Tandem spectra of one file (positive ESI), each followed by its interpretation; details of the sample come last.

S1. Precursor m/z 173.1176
109.1017 999 C8H13+ (loss of CH2O2 + H2O)
95.0862 861 C7H11+ (loss of C2H6O3)
97.0655 489 C6H9O+ (loss of C3H8O2)
155.1072 381 C9H15O2+ (loss of H2O)
113.0603 344 C6H9O2+ (loss of C3H8O)
115.0759 340 C6H11O2+ (loss of C3H6O)
127.1123 338 C8H15O+ (loss of CH2O2)
67.0552 338 C5H7+
113.0966 291 C7H13O+ (loss of C2H4O2)
127.0759 287 C7H11O2+ (loss of C2H6O)
155.0710 266
85.0654 243 C5H9O+ (loss of C4H8O2)
81.0706 238 C6H9+ (loss of C3H8O3)
137.0965 216 C9H13O+ (loss of 2 H2O)
Interpretation: Likely formula C9H16O3 ([M+H]+, ion C9H17O3+). Estimated probability 0.92. RT = 13.1 min

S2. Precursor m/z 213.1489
115.0759 999 C6H11O2+ (loss of C6H10O)
137.0965 536 C9H13O+ (loss of C3H8O2)
97.0655 491 C6H9O+
111.0810 474 C7H11O+
155.1070 412 C9H15O2+ (loss of C3H6O)
85.0291 407 C4H5O2+
121.1016 385 C9H13+ (loss of C3H8O3)
107.0861 310 C8H11+
95.0862 303 C7H11+
109.1017 293 C8H13+
149.1329 285 C11H17+ (loss of CH2O2 + H2O)
195.1385 266 C12H19O2+ (loss of H2O)
177.1278 248 C12H17O+ (loss of 2 H2O)
109.0654 241 C7H9O+
Interpretation: Likely formula C12H20O3 ([M+H]+, ion C12H21O3+). Estimated probability 0.92. RT = 13.1 min

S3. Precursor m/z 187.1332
123.1173 999 C9H15+ (loss of CH2O2 + H2O)
109.1017 673 C8H13+ (loss of C2H6O3)
81.0707 529 C6H9+
127.1122 319 C8H15O+ (loss of C2H4O2)
109.0654 310 C7H9O+ (loss of C3H10O2)
67.0551 285 C5H7+
119.9757 211
57.0344 190 C3H5O+
95.0862 190 C7H11+ (loss of C3H8O3)
127.0757 154 C7H11O2+ (loss of C3H8O)
151.1122 117 C10H15O+ (loss of 2 H2O)
133.1016 114 C10H13+ (loss of 3 H2O)
111.0811 113 C7H11O+ (loss of C3H8O2)
169.1230 113 C10H17O2+ (loss of H2O)
Interpretation: Ion formula C10H19O3+; adduct and structure open. Estimated probability 1.00. RT = 13.1 min

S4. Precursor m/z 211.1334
105.0340 999 C7H5O+
151.1121 528 C10H15O+ (loss of C2H4O2)
193.1228 475 C12H17O2+ (loss of H2O)
111.0810 332 C7H11O+
113.0602 330 C6H9O2+ (loss of C6H10O)
165.1279 319 C11H17O+ (loss of CH2O2)
211.1332 317 precursor
123.0809 303 C8H11O+ (loss of C4H8O2)
109.1017 264 C8H13+
107.0861 246 C8H11+
153.0914 245 C9H13O2+ (loss of C3H6O)
95.0862 236 C7H11+
123.1172 230 C9H15+ (loss of C3H4O3)
147.1173 209 C11H15+ (loss of CH2O2 + H2O)
Interpretation: Likely formula C12H18O3 ([M+H]+, ion C12H19O3+). Estimated probability 0.78. RT = 13.1 min

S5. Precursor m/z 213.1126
115.0758 999 C6H11O2+ (loss of C5H6O2)
155.1069 544 C9H15O2+ (loss of C2H2O2)
111.0809 504 C7H11O+
137.0964 477 C9H13O+ (loss of C2H4O3)
97.0654 440 C6H9O+
195.1384 411
85.0291 371 C4H5O2+
121.1016 351 C9H13+ (loss of C2H4O4)
177.1277 292
109.1016 275 C8H13+
149.1328 261
107.0860 245 C8H11+
95.0861 238 C7H11+
109.0653 201 C7H9O+
Interpretation: Ion formula C11H17O4+; adduct and structure open. Estimated probability 0.97. RT = 13.1 min

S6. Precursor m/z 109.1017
67.0551 999 C5H7+ (loss of C3H6)
109.1017 919 precursor
81.0342 887
81.0706 853 C6H9+ (loss of C2H4)
79.0550 485 C6H7+ (loss of C2H6)
87.0047 314
88.0048 171
82.0739 104
77.9995 102
53.0396 100 C4H5+ (loss of C4H8)
89.0025 100
55.0552 87 C4H7+ (loss of C4H6)
97.0100 67
72.9378 62
Interpretation: Ion formula C8H13+; adduct and structure open. Estimated probability 0.97. RT = 13.1 min

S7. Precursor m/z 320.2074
97.0654 999 C6H9O+
99.0447 625 C5H7O2+
85.0655 542 C5H9O+
115.0758 487 C6H11O2+
101.0603 366 C5H9O2+
125.0965 350 C8H13O+
195.1023 346
113.0602 331 C6H9O2+
123.0807 313 C8H11O+
109.0653 301 C7H9O+
99.0811 290 C6H11O+
95.0863 243 C7H11+
69.0344 201 C4H5O+
59.0501 181 C3H7O+
Interpretation: Likely formula C15H26O6 ([M+NH4]+, ion C15H30NO6+). Estimated probability 0.93. RT = 13.1 min.
Chance of each structure for C15H26O6 [M+NH4]+: 0.23 CC1(C)OCC(C2OC(C)(C)OC2C2COC(C)(C)O2)O1; 0.04 CC1(C)OCC(C2OC(C)(C)OC3COC(C)(C)OC32)O1; 0.73 other

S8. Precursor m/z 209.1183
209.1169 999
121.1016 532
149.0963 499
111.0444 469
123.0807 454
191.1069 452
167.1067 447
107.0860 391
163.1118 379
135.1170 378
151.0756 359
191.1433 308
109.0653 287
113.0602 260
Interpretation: No annotation. RT = 13.1 min

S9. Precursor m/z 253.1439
123.0809 999 C8H11O+
153.0913 545 C9H13O2+
195.1020 543 C11H15O3+ (loss of C3H6O)
113.0602 538 C6H9O2+
193.1227 443 C12H17O2+ (loss of C2H4O2)
107.0861 439 C8H11+
111.0810 434 C7H11O+
137.0600 305 C8H9O2+
175.1122 297 C12H15O+ (loss of C2H6O3)
151.1121 212 C10H15O+
135.0808 203 C9H11O+
235.1332 177 C14H19O3+ (loss of H2O)
109.0653 177 C7H9O+
109.1018 177 C8H13+
Interpretation: Ion formula C14H21O4+; adduct and structure open. Estimated probability 0.99. RT = 13.1 min

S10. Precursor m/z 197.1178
97.0654 999 C6H9O+
95.0862 885 C7H11+
137.0965 873 C9H13O+ (loss of C2H4O2)
109.1017 642 C8H13+ (loss of C3H4O3)
139.0757 618 C8H11O2+ (loss of C3H6O)
111.0810 577 C7H11O+ (loss of C4H6O2)
179.1072 446 C11H15O2+ (loss of H2O)
93.0706 386 C7H9+
123.0810 362 C8H11O+ (loss of C3H6O2)
121.0653 325 C8H9O+ (loss of C3H8O2)
69.0707 213 C5H9+
151.1122 206 C10H15O+ (loss of CH2O2)
81.0706 198 C6H9+
119.0859 184 C9H11+ (loss of C2H6O3)
Interpretation: Ion formula C11H17O3+; adduct and structure open. Estimated probability 1.00. RT = 13.1 min

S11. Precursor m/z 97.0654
97.0654 999 precursor
69.0344 235 C4H5O+ (loss of C2H4)
79.0550 159 C6H7+ (loss of H2O)
69.0708 123 C5H9+ (loss of CO)
55.0552 92 C4H7+ (loss of C2H2O)
55.0188 37 C3H3O+ (loss of C3H6)
67.0550 34 C5H7+ (loss of CH2O)
78.9979 31
53.0031 17 C3HO+ (loss of C3H8)
56.9657 16
95.0498 15
79.0184 11
60.9874 7
Interpretation: Ion formula C6H9O+; adduct and structure open. Estimated probability 1.00. RT = 13.1 min

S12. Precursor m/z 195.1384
137.0964 999 C9H13O+ (loss of C3H6O)
121.1016 859 C9H13+ (loss of C3H6O2)
195.1384 847 precursor
135.1172 541 C10H15+ (loss of C2H4O2)
153.0915 539 C9H13O2+ (loss of C3H6)
107.0861 516 C8H11+ (loss of C4H8O2)
177.1279 510 C12H17O+ (loss of H2O)
149.1330 472 C11H17+ (loss of CH2O2)
111.0809 447 C7H11O+ (loss of C5H8O)
137.0603 444 C8H9O2+ (loss of C4H10)
135.0809 390 C9H11O+ (loss of C3H8O)
177.0554 354
177.0914 346
93.0706 303 C7H9+
Interpretation: Ion formula C12H19O2+; adduct and structure open. Estimated probability 1.00. RT = 13.1 min

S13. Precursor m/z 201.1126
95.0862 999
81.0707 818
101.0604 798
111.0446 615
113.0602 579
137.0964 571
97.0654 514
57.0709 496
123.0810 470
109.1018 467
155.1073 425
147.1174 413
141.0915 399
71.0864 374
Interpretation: Unassigned. RT = 13.1 min

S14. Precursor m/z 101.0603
83.0499 999 C5H7O+ (loss of H2O)
55.0552 994 C4H7+ (loss of CH2O2)
101.0603 439 precursor
59.0501 356 C3H7O+ (loss of C2H2O)
59.0613 208
60.0453 54
53.0396 22
Interpretation: Ion formula C5H9O2+; adduct and structure open. Likely class: Lactones. Estimated probability 1.00. RT = 13.1 min

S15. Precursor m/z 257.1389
123.0808 999 C8H11O+
97.0654 768 C6H9O+
113.0602 710 C6H9O2+
99.0446 623 C5H7O2+
111.0809 421 C7H11O+
95.0861 355 C7H11+
109.1017 339 C8H13+
137.0963 288 C9H13O+
121.1015 287 C9H13+
175.1485 279
85.0291 268 C4H5O2+
165.0912 256 C10H13O2+ (loss of C3H8O3)
139.0757 207 C8H11O2+
221.1537 203
Interpretation: Likely formula C13H20O5 ([M+H]+, ion C13H21O5+). Estimated probability 0.81. RT = 13.1 min

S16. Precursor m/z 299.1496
123.0809 999 C8H11O+
111.0810 154 C7H11O+
129.0914 109 C7H13O2+
139.0756 99 C8H11O2+
97.0655 96 C6H9O+
107.0861 94 C8H11+
113.0603 93 C6H9O2+
111.0446 80 C6H7O2+
109.1018 80 C8H13+
137.0966 74 C9H13O+
109.0654 70 C7H9O+
153.0914 69 C9H13O2+
95.0863 66 C7H11+
175.1123 58 C12H15O+
Interpretation: Tentative composition C15H23O6+. Estimated probability 0.82. RT = 13.1 min

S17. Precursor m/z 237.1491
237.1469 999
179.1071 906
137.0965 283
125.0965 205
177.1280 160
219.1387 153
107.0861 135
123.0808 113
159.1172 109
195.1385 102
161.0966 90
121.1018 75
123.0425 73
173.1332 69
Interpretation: Not annotated. RT = 13.1 min

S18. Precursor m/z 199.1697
69.0708 999 C5H9+
111.0810 927 C7H11O+ (loss of C5H12O)
111.1173 808 C8H15+ (loss of C4H8O2)
123.0809 761
181.1228 583
171.1021 539
121.1017 507 C9H13+ (loss of C3H10O2)
83.0863 451 C6H11+
93.0706 436 C7H9+
95.0862 427 C7H11+
139.0758 405
97.0654 366 C6H9O+
153.0914 342
135.1173 335 C10H15+ (loss of C2H8O2)
Interpretation: Ion formula C12H23O2+; adduct and structure open. Estimated probability 1.00. RT = 13.1 min

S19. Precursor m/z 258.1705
113.0602 999 C6H9O2+
111.0810 639 C7H11O+
223.1333 539 C13H19O3+ (loss of H2O + NH3)
241.1439 265 C13H21O4+ (loss of NH3)
195.1385 192 C12H19O2+ (loss of CH5NO2)
205.1229 105 C13H17O2+ (loss of 2 H2O + NH3)
177.1279 84 C12H17O+ (loss of CH7NO3)
183.1021 77 C10H15O3+ (loss of C3H9NO)
123.0810 58 C8H11O+
121.1016 50 C9H13+
97.0652 34
109.1016 33
258.1708 32 precursor
223.0634 29
Interpretation: Ion formula C13H24NO4+; adduct and structure open. Likely class: Lactones. Estimated probability 1.00. RT = 13.1 min

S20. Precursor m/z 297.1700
99.0447 999 C5H7O2+
123.0809 947 C8H11O+
169.0863 627 C9H13O3+
109.0655 598 C7H9O+
97.0655 529 C6H9O+
113.0602 514 C6H9O2+
137.0965 471 C9H13O+
181.0856 458
297.1687 433 precursor
95.0863 428 C7H11+
139.0758 425 C8H11O2+
279.1599 382 C16H23O4+ (loss of H2O)
121.1016 381 C9H13+
107.0861 365 C8H11+
Interpretation: Ion formula C16H25O5+; adduct and structure open. Estimated probability 0.97. RT = 13.1 min

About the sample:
Source given for the study: C57BL/6
Mass spectrometer: Q-Exactive
Study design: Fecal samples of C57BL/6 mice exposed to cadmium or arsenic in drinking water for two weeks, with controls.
Sample metadata: method: nanoLC Q-Exactive positive DDA
Data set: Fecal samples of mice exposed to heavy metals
